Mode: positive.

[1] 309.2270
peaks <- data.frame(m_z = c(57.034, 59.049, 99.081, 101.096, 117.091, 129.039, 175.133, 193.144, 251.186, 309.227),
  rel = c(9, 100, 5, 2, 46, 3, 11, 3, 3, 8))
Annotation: C15H33O6+; most likely C15H32O6 as [M+H]+. No structure assigned. Likely class: Organooxygen compounds. It comes off at 820 s.
Chance of each structure for C15H32O6 [M+H]+: PPG (5), CC(O)COC(C)COC(C)COC(C)COC(C)CO, p=28%; CC(O)COCC(C)OC(C)COCC(C)OC(C)CO, p=8%; CC(O)COC(C)COCC(C)OCC(C)OCC(C)O, p=4%; OCCCOCCCOCCCOCCCOCCCO, p=3%; something else, p=57%
Peak assignments: 309.227 = C15H33O6+ precursor; 175.133 = C9H19O3+; 117.091 = C6H13O2+; 99.081 = C6H11O+; 59.049 = C3H7O+; 57.034 = C3H5O+

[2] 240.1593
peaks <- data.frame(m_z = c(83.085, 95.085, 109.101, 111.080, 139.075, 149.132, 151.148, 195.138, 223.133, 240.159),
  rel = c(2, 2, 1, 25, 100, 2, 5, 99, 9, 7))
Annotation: The ion is C13H22NO3+. It comes off at 828 s.
Peak assignments: 240.159 = C13H22NO3+ precursor; 223.133 = C13H19O3+; 195.138 = C12H19O2+; 151.148 = C11H19+; 139.075 = C8H11O2+; 111.080 = C7H11O+

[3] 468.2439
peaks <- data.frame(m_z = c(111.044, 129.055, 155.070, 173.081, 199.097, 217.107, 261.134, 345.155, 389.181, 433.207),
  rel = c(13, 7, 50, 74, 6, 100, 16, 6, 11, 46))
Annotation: C20H38NO11+; most likely C20H34O11 as [M+NH4]+. No structure assigned. Likely class: Carboxylic acids and derivatives. It comes off at 834 s.
Chance of each structure for C20H34O11 [M+NH4]+: O=C(O)CCCCC(=O)OCCOCCOCCOCCOC(=O)CCCCC(=O)O, p=7%; O=C(CCCCC(=O)OCCOCCOC(=O)CCCCC(=O)OCCO)OCCO (in silico), p=5%; something else, p=88%
Peak assignments: 433.207 = C20H33O10+; 389.181 = C18H29O9+; 261.134 = C12H21O6+; 217.107 = C10H17O5+; 199.097 = C10H15O4+; 173.081 = C8H13O4+; 155.070 = C8H11O3+; 129.055 = C6H9O3+; 111.044 = C6H7O2+

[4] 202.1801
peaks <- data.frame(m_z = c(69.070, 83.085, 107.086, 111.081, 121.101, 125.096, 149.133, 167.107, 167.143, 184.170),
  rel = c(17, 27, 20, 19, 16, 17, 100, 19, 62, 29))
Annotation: The ion is C11H24NO2+. It comes off at 835 s.
Peak assignments: 184.170 = C11H22NO+; 167.143 = C11H19O+; 149.133 = C11H17+; 125.096 = C8H13O+; 121.101 = C9H13+; 111.081 = C7H11O+; 107.086 = C8H11+; 83.085 = C6H11+; 69.070 = C5H9+

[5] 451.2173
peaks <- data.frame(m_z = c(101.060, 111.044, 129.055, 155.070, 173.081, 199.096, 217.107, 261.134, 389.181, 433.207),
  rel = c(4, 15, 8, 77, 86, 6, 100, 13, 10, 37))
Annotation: C20H35O11+; most likely C20H34O11 as [M+H]+. No structure assigned. Likely class: Carboxylic acids and derivatives. It comes off at 837 s.
Chance of each structure for C20H34O11 [M+H]+: O=C(O)CCCCC(=O)OCCOCCOC(=O)CCCCC(=O)OCCOCCO (in silico), p=8%; O=C(CCCCC(=O)OCCOCCOC(=O)CCCCC(=O)OCCO)OCCO (in silico), p=6%; something else, p=86%
Peak assignments: 433.207 = C20H33O10+; 389.181 = C18H29O9+; 261.134 = C12H21O6+; 217.107 = C10H17O5+; 199.096 = C10H15O4+; 173.081 = C8H13O4+; 155.070 = C8H11O3+; 129.055 = C6H9O3+; 111.044 = C6H7O2+; 101.060 = C5H9O2+

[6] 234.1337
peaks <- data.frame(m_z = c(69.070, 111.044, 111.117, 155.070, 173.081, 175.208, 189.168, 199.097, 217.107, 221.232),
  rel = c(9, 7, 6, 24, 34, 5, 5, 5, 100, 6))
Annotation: [M+NH4]+ of C10H16O5: Lactone G (AA-DEG), O=C1CCCCC(=O)OCCOCCO1, or an isomer much like it. It comes off at 847 s.
Chance of each structure for C10H16O5 [M+NH4]+: Lactone G (AA-DEG), O=C1CCCCC(=O)OCCOCCO1, p=44%; something else, p=56%
Peak assignments: 217.107 = C10H17O5+; 199.097 = C10H15O4+; 173.081 = C8H13O4+; 155.070 = C8H11O3+; 111.117 = C8H15+; 111.044 = C6H7O2+; 69.070 = C5H9+

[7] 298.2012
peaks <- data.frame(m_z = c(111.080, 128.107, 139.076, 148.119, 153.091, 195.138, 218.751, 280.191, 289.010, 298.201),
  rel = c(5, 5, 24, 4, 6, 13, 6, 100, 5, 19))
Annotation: The ion is C16H28NO4+. It comes off at 850 s.
Peak assignments: 298.201 = C16H28NO4+ precursor; 280.191 = C16H26NO3+; 195.138 = C12H19O2+; 153.091 = C9H13O2+; 139.076 = C8H11O2+; 128.107 = C7H14NO+; 111.080 = C7H11O+

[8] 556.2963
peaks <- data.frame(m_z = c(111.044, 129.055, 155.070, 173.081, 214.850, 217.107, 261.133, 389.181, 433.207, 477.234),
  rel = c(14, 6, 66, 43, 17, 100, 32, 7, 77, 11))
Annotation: C24H46NO13+; most likely C24H42O13 as [M+NH4]+. No structure assigned. Likely class: Carboxylic acids and derivatives. It comes off at 857 s.
Chance of each structure for C24H42O13 [M+NH4]+: O=C(CCCCC(=O)OCCOCCOC(=O)CCCCC(=O)OCCOCCO)OCCOCCO (in silico), p=18%; something else, p=82%
Peak assignments: 477.234 = C22H37O11+; 261.133 = C12H21O6+; 217.107 = C10H17O5+; 173.081 = C8H13O4+; 155.070 = C8H11O3+; 129.055 = C6H9O3+; 111.044 = C6H7O2+

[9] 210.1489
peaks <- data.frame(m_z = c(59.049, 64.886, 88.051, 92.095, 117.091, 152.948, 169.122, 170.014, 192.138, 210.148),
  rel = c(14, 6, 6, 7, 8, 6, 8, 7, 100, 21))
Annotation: C12H20NO2+; most likely C12H19NO2 as [M+H]+. No structure assigned. It comes off at 860 s.
Peak assignments: 210.148 = C12H20NO2+ precursor; 192.138 = C12H18NO+; 169.122 = C10H17O2+; 117.091 = C6H13O2+; 59.049 = C3H7O+

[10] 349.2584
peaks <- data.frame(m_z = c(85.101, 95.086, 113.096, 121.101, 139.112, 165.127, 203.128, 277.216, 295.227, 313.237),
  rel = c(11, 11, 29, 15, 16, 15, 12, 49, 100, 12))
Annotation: C18H37O6+; most likely C18H36O6 as [M+H]+. No structure assigned. It comes off at 901 s.
Chance of each structure for C18H36O6 [M+H]+: 9,10,12,13-Tetrahydroxyoctadecanoic acid, CCCCCC(O)C(O)CC(O)C(O)CCCCCCCC(=O)O, p=34%; Tetrasclerol E, CCCC(O)C(O)CCC(O)C(O)CCCCCCCCC(=O)O, p=6%; something else, p=60%
Peak assignments: 313.237 = C18H33O4+; 295.227 = C18H31O3+; 277.216 = C18H29O2+; 203.128 = C10H19O4+; 165.127 = C11H17O+; 139.112 = C9H15O+; 121.101 = C9H13+; 113.096 = C7H13O+; 95.086 = C7H11+; 85.101 = C6H13+

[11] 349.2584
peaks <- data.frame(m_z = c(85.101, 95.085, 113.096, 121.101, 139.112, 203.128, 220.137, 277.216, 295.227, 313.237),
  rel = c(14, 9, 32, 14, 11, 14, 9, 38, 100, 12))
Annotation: C18H37O6+; most likely C18H36O6 as [M+H]+. No structure assigned. It comes off at 923 s.
Chance of each structure for C18H36O6 [M+H]+: 9,10,12,13-Tetrahydroxyoctadecanoic acid, CCCCCC(O)C(O)CC(O)C(O)CCCCCCCC(=O)O, p=34%; Tetrasclerol E, CCCC(O)C(O)CCC(O)C(O)CCCCCCCCC(=O)O, p=6%; something else, p=60%
Peak assignments: 313.237 = C18H33O4+; 295.227 = C18H31O3+; 277.216 = C18H29O2+; 203.128 = C10H19O4+; 139.112 = C9H15O+; 121.101 = C9H13+; 113.096 = C7H13O+; 95.085 = C7H11+; 85.101 = C6H13+

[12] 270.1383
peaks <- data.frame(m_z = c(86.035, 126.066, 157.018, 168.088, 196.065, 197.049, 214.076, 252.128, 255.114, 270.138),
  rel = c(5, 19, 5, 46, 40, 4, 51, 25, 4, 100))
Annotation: C11H20N5OS+; most likely C11H19N5OS as [M+H]+. No structure assigned. Likely class: Triazines. It comes off at 924 s.
Chance of each structure for C11H19N5OS [M+H]+: CS(=O)c1nc(NC2CC2)nc(NC(C)(C)C)n1, p=49%; something else, p=51%
Peak assignments: 270.138 = C11H20N5OS+ precursor; 252.128 = C11H18N5S+; 214.076 = C7H12N5OS+; 197.049 = C7H9N4OS+; 196.065 = C7H10N5S+; 168.088 = C6H10N5O+; 157.018 = C4H5N4OS+; 126.066 = C5H8N3O+

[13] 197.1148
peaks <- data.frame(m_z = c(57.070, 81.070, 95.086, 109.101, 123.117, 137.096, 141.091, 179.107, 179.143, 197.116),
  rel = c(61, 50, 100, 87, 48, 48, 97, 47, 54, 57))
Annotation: C9H18NaO3+; most likely C9H18O3 as [M+Na]+. No structure assigned. This ion alone may not settle the call. It comes off at 927 s.
Peak assignments: 197.116 = C9H18NaO3+ precursor; 141.091 = C8H13O2+; 137.096 = C9H13O+; 123.117 = C9H15+; 109.101 = C8H13+; 95.086 = C7H11+; 81.070 = C6H9+; 57.070 = C4H9+

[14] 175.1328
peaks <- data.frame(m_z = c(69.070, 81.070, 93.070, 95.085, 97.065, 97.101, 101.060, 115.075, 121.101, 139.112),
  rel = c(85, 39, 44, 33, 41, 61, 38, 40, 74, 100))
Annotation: Level 3: related to the [M+H]+ ion of Allyl hexanoate, C=CCOC(=O)CCCCC, with +H2O (+18.0106 Da). Ion formula C9H19O3+. Probably water added: a hydrated form, or a less dehydrated ion of the same compound; the site is not known. The formula is firmer than the structure. It comes off at 928 s.
Peak assignments: 139.112 = C9H15O+; 121.101 = C9H13+; 115.075 = C6H11O2+; 101.060 = C5H9O2+; 97.101 = C7H13+; 97.065 = C6H9O+; 95.085 = C7H11+; 93.070 = C7H9+; 81.070 = C6H9+; 69.070 = C5H9+

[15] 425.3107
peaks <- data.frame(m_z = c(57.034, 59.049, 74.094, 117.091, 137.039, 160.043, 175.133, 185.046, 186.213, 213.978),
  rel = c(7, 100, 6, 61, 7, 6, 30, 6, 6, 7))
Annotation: PPG (7), CC(O)COC(C)COC(C)COC(C)COC(C)COC(C)COC(C)CO; C21H44O8, [M+H]+. No standard was run. Likely class: Organooxygen compounds. It comes off at 929 s.
Chance of each structure for C21H44O8 [M+H]+: PPG (7), CC(O)COC(C)COC(C)COC(C)COC(C)COC(C)COC(C)CO, p=94%; something else, p=6%
Peak assignments: 175.133 = C9H19O3+; 117.091 = C6H13O2+; 59.049 = C3H7O+; 57.034 = C3H5O+

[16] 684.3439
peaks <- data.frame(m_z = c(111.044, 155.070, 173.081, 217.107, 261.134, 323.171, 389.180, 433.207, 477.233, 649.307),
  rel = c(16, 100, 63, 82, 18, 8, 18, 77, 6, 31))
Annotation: C30H54NO16+; most likely C30H50O16 as [M+NH4]+. No structure assigned. Likely class: Carboxylic acids and derivatives. It comes off at 949 s.
Peak assignments: 649.307 = C30H49O15+; 477.233 = C22H37O11+; 433.207 = C20H33O10+; 389.180 = C18H29O9+; 323.171 = C14H27O8+; 261.134 = C12H21O6+; 217.107 = C10H17O5+; 173.081 = C8H13O4+; 155.070 = C8H11O3+; 111.044 = C6H7O2+

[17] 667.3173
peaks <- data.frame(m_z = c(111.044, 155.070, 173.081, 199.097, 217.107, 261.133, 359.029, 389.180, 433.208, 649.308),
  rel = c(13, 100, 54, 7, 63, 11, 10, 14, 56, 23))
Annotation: C30H51O16+; most likely C30H50O16 as [M+H]+. No structure assigned. Likely class: Carboxylic acids and derivatives. It comes off at 949 s.
Peak assignments: 649.308 = C30H49O15+; 433.208 = C20H33O10+; 389.180 = C18H29O9+; 261.133 = C12H21O6+; 217.107 = C10H17O5+; 199.097 = C10H15O4+; 173.081 = C8H13O4+; 155.070 = C8H11O3+; 111.044 = C6H7O2+

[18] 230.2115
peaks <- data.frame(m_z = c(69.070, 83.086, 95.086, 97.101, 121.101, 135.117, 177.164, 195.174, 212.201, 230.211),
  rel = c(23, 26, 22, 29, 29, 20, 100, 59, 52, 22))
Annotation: C13H28NO2+; most likely C13H27NO2 as [M+H]+. No structure assigned. Likely class: Fatty Acyls. It comes off at 950 s.
Chance of each structure for C13H27NO2 [M+H]+: NC(=O)CCCCCCCCCCCCO (in silico), p=7%; 13-amino-tridecanoic acid, NCCCCCCCCCCCCC(=O)O, p=5%; 12-aminotridecanoic acid, CC(N)CCCCCCCCCCC(=O)O, p=5%; something else, p=83%
Peak assignments: 230.211 = C13H28NO2+ precursor; 212.201 = C13H26NO+; 195.174 = C13H23O+; 177.164 = C13H21+; 135.117 = C10H15+; 121.101 = C9H13+; 97.101 = C7H13+; 95.086 = C7H11+; 83.086 = C6H11+; 69.070 = C5H9+

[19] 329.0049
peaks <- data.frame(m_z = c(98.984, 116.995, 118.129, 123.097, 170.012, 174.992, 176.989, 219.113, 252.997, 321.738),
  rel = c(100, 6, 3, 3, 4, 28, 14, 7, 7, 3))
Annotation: Not annotated. It comes off at 965 s.

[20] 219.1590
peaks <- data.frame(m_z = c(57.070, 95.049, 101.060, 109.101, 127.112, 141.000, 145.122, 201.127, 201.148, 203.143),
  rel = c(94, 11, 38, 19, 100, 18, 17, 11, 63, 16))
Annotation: C11H22O4, [M+H]+: MG 8:0 or an isomer (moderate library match). The spectrum gives chain length, not branching or attachment site. Belongs to monoacylglycerol. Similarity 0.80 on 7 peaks. It comes off at 978 s.
Peak assignments: 201.148 = C11H21O3+; 145.122 = C8H17O2+; 127.112 = C8H15O+; 109.101 = C8H13+; 57.070 = C4H9+

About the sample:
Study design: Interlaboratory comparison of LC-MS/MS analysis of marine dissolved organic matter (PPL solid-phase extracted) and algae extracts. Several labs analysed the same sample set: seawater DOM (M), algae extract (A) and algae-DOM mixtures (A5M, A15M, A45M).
Run type: blank
Method: laboratory 24
Project: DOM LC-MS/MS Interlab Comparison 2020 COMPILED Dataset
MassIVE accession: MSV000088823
